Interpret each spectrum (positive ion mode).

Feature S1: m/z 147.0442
(65.039 7.7) C5H5+ / (84.045 12.7) / (91.055 84.7) C7H7+ /
(119.049 100.0) C8H7O+ / (120.053 3.0) / (130.050 3.8) /
(147.044 56.3) C9H7O2+ (precursor)
Assignment: The ion is C9H7O2+. Energy setting: 27.5.

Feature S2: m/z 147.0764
(56.050 3.9) C3H6N+ / (84.045 100.0) C4H6NO+ / (84.081 17.4) /
(101.071 2.6) C4H9N2O+ / (102.055 3.0) C4H8NO2+ / (130.050 36.5) C5H8NO3+ /
(130.086 2.2)
Assignment: C5H10N2O3, seen as [M+H]+. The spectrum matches Glutamine, N=C(O)CCC(N)C(=O)O (MSI level 2). Compound class: Carboxylic acids and derivatives. Energy setting: 27.5.

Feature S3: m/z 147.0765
(56.050 3.7) C3H6N+ / (84.045 100.0) C4H6NO+ / (84.081 23.5) /
(101.071 3.5) C4H9N2O+ / (102.055 3.2) C4H8NO2+ / (130.050 39.9) C5H8NO3+ /
(130.086 3.5)
Assignment: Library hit: Glutamine; C5H10N2O3; [M+H]+; NC(CCC(=N)O)C(=O)O. Compound class: Organic acids and derivatives > Carboxylic acids and derivatives. Energy setting: 27.5.

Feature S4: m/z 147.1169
(55.055 8.1) C4H7+ / (67.055 3.4) / (69.071 3.1) /
(79.055 6.0) C6H7+ / (91.055 22.8) C7H7+ / (93.070 2.9) /
(105.070 97.3) C8H9+ / (106.074 2.6) / (107.086 5.8) C8H11+ /
(117.070 10.8) C9H9+ / (119.086 100.0) C9H11+ / (120.089 3.4) /
(123.964 2.7) / (132.094 7.0) / (145.101 6.9) /
(147.117 86.4) C11H15+ (precursor)
Assignment: The ion is C11H15+. Energy setting: 27.5.

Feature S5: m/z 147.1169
(55.055 11.4) C4H7+ / (67.055 2.5) / (69.071 3.8) /
(79.055 4.5) C6H7+ / (81.071 2.2) / (91.055 27.6) C7H7+ /
(93.070 2.9) / (103.054 2.5) / (105.070 100.0) C8H9+ /
(106.074 2.6) / (107.086 3.1) / (117.070 5.6) C9H9+ /
(119.086 86.2) C9H11+ / (120.089 2.5) / (145.101 8.3) /
(147.117 74.2) C11H15+ (precursor)
Assignment: The ion is C11H15+. Energy setting: 27.5.

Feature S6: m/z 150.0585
(56.050 100.0) C3H6N+ / (61.012 59.7) C2H5S+ / (74.024 6.4) C2H4NO2+ /
(74.061 7.4) C3H8NO+ / (84.045 3.0) C4H6NO+ / (85.029 3.2) C4H5O2+ /
(87.027 13.2) C4H7S+ / (102.055 19.9) C4H8NO2+ / (104.053 70.4) C4H10NS+ /
(133.032 45.1) C5H9O2S+ / (150.058 8.2) C5H12NO2S+ (precursor)
Assignment: Neutral formula C5H11NO2S ([M+H]+); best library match Methionine, SMILES CSCCC(N)C(=O)O. Stereochemistry is not determined. Energy setting: 27.5.

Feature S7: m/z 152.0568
(55.030 0.7) / (56.050 1.0) / (106.049 0.5) /
(109.051 1.6) C4H5N4+ / (110.035 10.2) C4H4N3O+ / (128.046 3.4) /
(134.046 0.9) C5H4N5+ / (134.060 1.2) / (135.030 19.5) C5H3N4O+ /
(136.015 0.5) / (152.057 100.0) C5H6N5O+ (precursor)
Assignment: [M+H]+ of guanine (C5H5N5O); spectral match. Nc1nc(=O)c2[nH]cnc2[nH]1. (Imidazopyrimidines). Energy setting: 27.5.

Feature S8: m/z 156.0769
(82.053 2.3) / (83.061 9.0) C4H7N2+ from *Cc1c[nH]cn1 / (93.045 6.9) C5H5N2+ /
(95.061 7.1) C5H7N2+ / (110.072 100.0) C5H8N3+ histidine immonium / (156.077 11.5) C6H10N3O2+ (precursor)
Assignment: Neutral formula C6H9N3O2 ([M+H]+); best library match histidine, SMILES [nH]1cnc(CC(N)C(=O)O)c1. A positional isomer or stereoisomer could give the same spectrum. Energy setting: 27.5.

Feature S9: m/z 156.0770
(82.053 2.6) / (83.061 9.3) C4H7N2+ from *Cc1c[nH]cn1 / (93.045 6.7) C5H5N2+ /
(95.061 7.1) C5H7N2+ / (110.072 100.0) C5H8N3+ histidine immonium / (156.077 10.5) C6H10N3O2+ (precursor)
Assignment: Level 2: histidine | C6H9N3O2 | [M+H]+ | c1(CC(N)C(=O)O)c[nH]cn1 Regioisomers cannot be ruled out by MS2. Compound class: Carboxylic acids and derivatives. Energy setting: 27.5.

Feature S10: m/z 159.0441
(77.039 2.5) / (95.050 4.7) / (98.976 4.7) /
(103.055 100.0) C8H7+ / (104.058 2.2) / (105.034 2.8) /
(105.045 2.3) / (116.986 2.9) / (131.049 94.3) C9H7O+ /
(132.052 2.5) / (159.044 42.2) C10H7O2+ (precursor)
Assignment: The ion is C10H7O2+. Energy setting: 27.5.

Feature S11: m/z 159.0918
(56.966 3.2) / (98.976 19.1) / (103.055 3.1) /
(115.055 15.0) C9H7+ / (116.986 9.4) / (117.058 12.9) C8H7N+• /
(118.066 2.6) / (130.065 23.2) C9H8N+ / (131.049 3.0) /
(132.081 98.0) C9H10N+ / (133.084 2.2) / (134.997 2.6) /
(142.065 26.8) C10H8N+ / (159.092 100.0) C10H11N2+ (precursor)
Assignment: The ion is C10H11N2+. Energy setting: 27.5.

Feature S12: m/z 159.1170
(67.055 2.6) / (91.055 14.8) C7H7+ / (98.976 4.5) /
(105.070 19.9) C8H9+ / (115.054 4.2) C9H7+ / (116.063 2.0) /
(116.986 3.1) / (117.070 31.3) C9H9+ / (119.086 8.6) C9H11+ /
(129.070 16.2) C10H9+ / (130.078 18.2) C10H10+• / (131.086 77.1) C10H11+ /
(132.089 2.0) / (134.997 1.7) / (142.078 1.8) /
(144.093 18.8) C11H12+• / (157.102 3.2) / (159.117 100.0) C12H15+ (precursor)
Assignment: The ion is C12H15+. Energy setting: 27.5.

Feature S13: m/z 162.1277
(55.055 2.1) C4H7+ / (67.055 17.3) C5H7+ / (74.061 1.5) /
(79.055 0.9) / (80.050 36.8) C5H6N+ / (88.040 1.0) /
(93.070 4.7) C7H9+ / (94.066 2.1) C6H8N+ / (95.086 35.1) C7H11+ /
(97.029 0.9) / (98.061 3.4) / (105.034 0.9) /
(106.066 8.8) C7H8N+ / (116.071 0.9) / (120.081 19.7) C8H10N+ /
(130.065 1.8) / (132.081 2.5) C9H10N+ / (133.089 1.7) /
(134.081 1.1) / (134.097 2.2) C9H12N+ / (144.066 1.6) /
(162.128 100.0) C11H16N+ (precursor)
Assignment: The ion is C11H16N+. Energy setting: 27.5.

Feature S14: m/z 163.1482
(55.055 7.7) C4H7+ / (57.071 5.1) C4H9+ / (69.071 30.5) C5H9+ /
(79.055 12.2) C6H7+ / (81.071 7.3) C6H9+ / (83.086 8.9) C6H11+ /
(89.039 3.0) / (91.055 14.6) C7H7+ / (93.070 36.4) C7H9+ /
(95.086 9.0) C7H11+ / (103.055 3.3) / (105.070 17.8) C8H9+ /
(107.086 100.0) C8H11+ / (119.086 8.3) C9H11+ / (121.101 61.3) C9H13+ /
(130.065 4.7) / (131.049 3.3) / (132.081 4.9) /
(135.044 5.5) / (135.117 51.8) C10H15+ / (145.101 9.6) /
(163.148 35.3) C12H19+ (precursor)
Assignment: The ion is C12H19+. Energy setting: 27.5.

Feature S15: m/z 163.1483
(55.055 7.2) C4H7+ / (57.071 5.3) C4H9+ / (67.055 2.8) /
(69.071 52.5) C5H9+ / (79.055 14.5) C6H7+ / (81.071 7.2) C6H9+ /
(83.086 9.1) C6H11+ / (85.029 3.0) / (91.055 14.5) C7H7+ /
(93.070 31.1) C7H9+ / (95.086 10.6) C7H11+ / (105.070 12.6) C8H9+ /
(107.086 100.0) C8H11+ / (109.065 3.0) / (117.034 3.5) /
(119.086 5.9) C9H11+ / (121.102 54.0) C9H13+ / (130.065 4.4) /
(132.081 5.8) / (135.044 6.0) / (135.117 23.2) C10H15+ /
(163.148 50.1) C12H19+ (precursor)
Assignment: The ion is C12H19+. Energy setting: 27.5.

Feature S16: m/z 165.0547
(53.040 3.5) C4H5+ / (66.047 3.9) / (77.039 7.0) C6H5+ /
(79.055 14.6) C6H7+ / (81.071 4.7) C6H9+ / (91.055 7.4) C7H7+ /
(94.042 6.8) C6H6O+• / (95.050 11.3) C6H7O+ / (101.009 5.5) /
(105.034 9.8) C7H5O+ / (105.045 5.5) / (109.065 9.8) C7H9O+ /
(119.019 11.7) / (121.029 2.0) C7H5O2+ / (122.036 7.0) C7H6O2+• /
(133.029 9.5) C8H5O2+ / (135.044 4.9) C8H7O2+ / (137.030 2.3) /
(137.060 15.4) C8H9O2+ / (142.035 11.1) / (160.046 2.0) /
(165.055 100.0) C9H9O3+ (precursor)
Assignment: The ion is C9H9O3+. Energy setting: 27.5.

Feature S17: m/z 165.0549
(77.039 3.1) / (82.998 5.4) / (91.055 15.8) C7H7+ /
(95.050 61.8) C6H7O+ / (101.009 46.6) / (103.055 4.2) C8H7+ /
(105.045 3.0) / (109.065 2.3) / (119.019 79.0) /
(119.049 45.1) C8H7O+ / (121.065 2.2) / (123.044 100.0) C7H7O2+ /
(124.024 8.6) / (137.030 13.2) / (142.035 72.9) /
(147.044 16.4) C9H7O2+ / (160.046 14.1) / (165.054 2.9) C9H9O3+ (precursor)
Assignment: The ion is C9H9O3+. Energy setting: 27.5.

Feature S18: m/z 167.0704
(55.055 1.9) C4H7+ / (69.034 5.1) C4H5O+ / (78.047 11.6) C6H6+• /
(79.055 4.0) C6H7+ / (83.086 3.2) C6H11+ / (91.055 1.3) C7H7+ /
(93.071 1.7) C7H9+ / (95.050 2.7) C6H7O+ / (106.042 5.9) C7H6O+• /
(107.049 1.4) C7H7O+ / (107.086 1.7) / (121.017 3.6) /
(121.101 1.8) / (122.037 3.1) C7H6O2+• / (123.044 21.8) C7H7O2+ /
(124.052 7.1) C7H8O2+• / (134.036 1.7) / (144.033 3.1) /
(149.096 1.8) / (151.039 4.3) C8H7O3+ / (152.047 4.8) C8H8O3+• /
(167.070 100.0) C9H11O3+ (precursor)
Assignment: The ion is C9H11O3+. Energy setting: 27.5.
Chance of each structure for C9H12O4 [M+H-H2O]+: 0.29 COc1cc(CO)cc(OC)c1O; 0.71 other

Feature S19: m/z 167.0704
(70.066 2.1) / (78.047 11.6) C6H6+• / (79.055 3.1) C6H7+ /
(95.050 2.0) C6H7O+ / (96.057 0.9) / (103.006 2.1) /
(105.034 1.0) C7H5O+ / (106.042 5.3) C7H6O+• / (107.049 1.1) C7H7O+ /
(121.017 5.5) / (122.036 2.6) C7H6O2+• / (122.060 5.1) /
(123.044 23.1) C7H7O2+ / (124.052 6.2) C7H8O2+• / (134.036 2.1) /
(137.060 1.0) C8H9O2+ / (144.032 5.1) / (150.091 6.3) /
(151.039 4.1) C8H7O3+ / (152.047 5.3) C8H8O3+• / (162.043 1.1) /
(167.070 100.0) C9H11O3+ (precursor)
Assignment: The ion is C9H11O3+. Energy setting: 27.5.
Chance of each structure for C9H12O4 [M+H-H2O]+: 0.29 COc1cc(CO)cc(OC)c1O; 0.71 other

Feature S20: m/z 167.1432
(55.055 89.0) C4H7+ / (59.050 9.4) C3H7O+ / (67.055 12.4) C5H7+ /
(69.034 21.9) C4H5O+ / (69.071 9.5) C5H9+ / (81.071 16.0) C6H9+ /
(83.050 100.0) C5H7O+ / (83.086 38.5) C6H11+ / (85.065 10.6) C5H9O+ /
(93.070 7.8) C7H9+ / (95.086 8.3) C7H11+ / (97.065 4.9) C6H9O+ /
(97.102 11.6) C7H13+ / (107.086 10.4) C8H11+ / (109.102 21.6) C8H13+ /
(111.081 26.4) C7H11O+ / (112.089 7.9) / (121.101 10.1) C9H13+ /
(123.117 10.6) C9H15+ / (125.096 12.1) C8H13O+ / (149.132 6.1) C11H17+ /
(167.143 54.0) C11H19O+ (precursor)
Assignment: C11H19O+; most likely C11H18O as [M+H]+. No structure assigned. Energy setting: 27.5.

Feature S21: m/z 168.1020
(55.019 4.2) C3H3O+ / (55.055 2.9) / (56.050 5.7) C3H6N+ /
(67.055 11.8) C5H7+ / (70.066 9.8) C4H8N+ / (79.055 10.5) C6H7+ /
(81.071 4.5) C6H9+ / (82.949 3.7) / (93.071 4.8) C7H9+ /
(94.066 37.3) C6H8N+ / (95.050 3.9) / (95.086 27.8) C7H11+ /
(105.070 16.0) C8H9+ / (122.060 7.1) C7H8NO+ / (122.097 52.1) C8H12N+ /
(123.044 16.7) C7H7O2+ / (123.081 8.7) C8H11O+ / (132.081 20.4) C9H10N+ /
(133.065 12.2) C9H9O+ / (150.091 100.0) C9H12NO+ / (151.076 28.8) C9H11O2+ /
(168.102 27.1) C9H14NO2+ (precursor)
Assignment: C9H14NO2+; most likely C9H13NO2 as [M+H]+. No structure assigned. Energy setting: 27.5.

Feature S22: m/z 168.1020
(55.019 3.7) / (55.055 2.1) / (56.050 5.3) C3H6N+ /
(67.055 11.2) C5H7+ / (79.055 8.3) C6H7+ / (81.071 4.4) C6H9+ /
(93.071 3.4) / (94.066 33.1) C6H8N+ / (95.050 3.5) /
(95.086 30.0) C7H11+ / (105.070 15.7) C8H9+ / (107.074 2.1) /
(122.060 4.1) C7H8NO+ / (122.097 50.3) C8H12N+ / (123.044 19.6) C7H7O2+ /
(123.081 10.0) C8H11O+ / (132.081 22.8) C9H10N+ / (133.065 14.0) C9H9O+ /
(150.091 100.0) C9H12NO+ / (151.075 30.4) C9H11O2+ / (168.102 20.4) C9H14NO2+ (precursor)
Assignment: C9H14NO2+; most likely C9H13NO2 as [M+H]+. No structure assigned. Energy setting: 27.5.

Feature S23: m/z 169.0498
(68.998 2.8) / (70.066 14.4) / (98.037 3.2) /
(111.008 22.3) C5H3O3+ / (126.031 32.8) C6H6O3+• / (141.055 100.0) C7H9O3+ /
(169.050 58.3) C8H9O4+ (precursor)
Assignment: Formula only (level 4): C8H8O4, [M+H]+. Energy setting: 27.5.

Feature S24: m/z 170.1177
(56.050 10.6) C3H6N+ / (67.055 10.3) C5H7+ / (70.066 67.8) C4H8N+ /
(79.055 26.0) C6H7+ / (81.071 11.4) C6H9+ / (91.055 14.7) C7H7+ /
(95.086 8.0) C7H11+ / (97.029 29.5) C5H5O2+ / (107.086 56.8) C8H11+ /
(109.065 15.1) C7H9O+ / (109.102 12.6) C8H13+ / (111.045 9.1) C6H7O2+ /
(117.070 21.3) C9H9+ / (123.081 12.7) C8H11O+ / (124.112 16.0) C8H14N+ /
(125.096 10.6) C8H13O+ / (134.097 18.9) C9H12N+ / (135.080 85.3) C9H11O+ /
(152.071 9.1) / (152.107 100.0) C9H14NO+ / (153.091 43.6) C9H13O2+ /
(170.118 99.9) C9H16NO2+ (precursor)
Assignment: The ion is C9H16NO2+. Energy setting: 27.5.

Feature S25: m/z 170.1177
(86.097 100.0) C5H12N+ / (128.107 26.4) C7H14NO+ / (170.118 5.6) C9H16NO2+ (precursor)
Assignment: The ion is C9H16NO2+. Energy setting: 27.5.
Chance of each structure for C9H17NO3 [M+H-H2O]+: 0.10 3-[acetyl(butyl)amino]propanoic acid, CCCCN(CCC(=O)O)C(C)=O; 0.90 other

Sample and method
Source given for the study: Stemona japonica
Acquired on: Q Exactive
Study: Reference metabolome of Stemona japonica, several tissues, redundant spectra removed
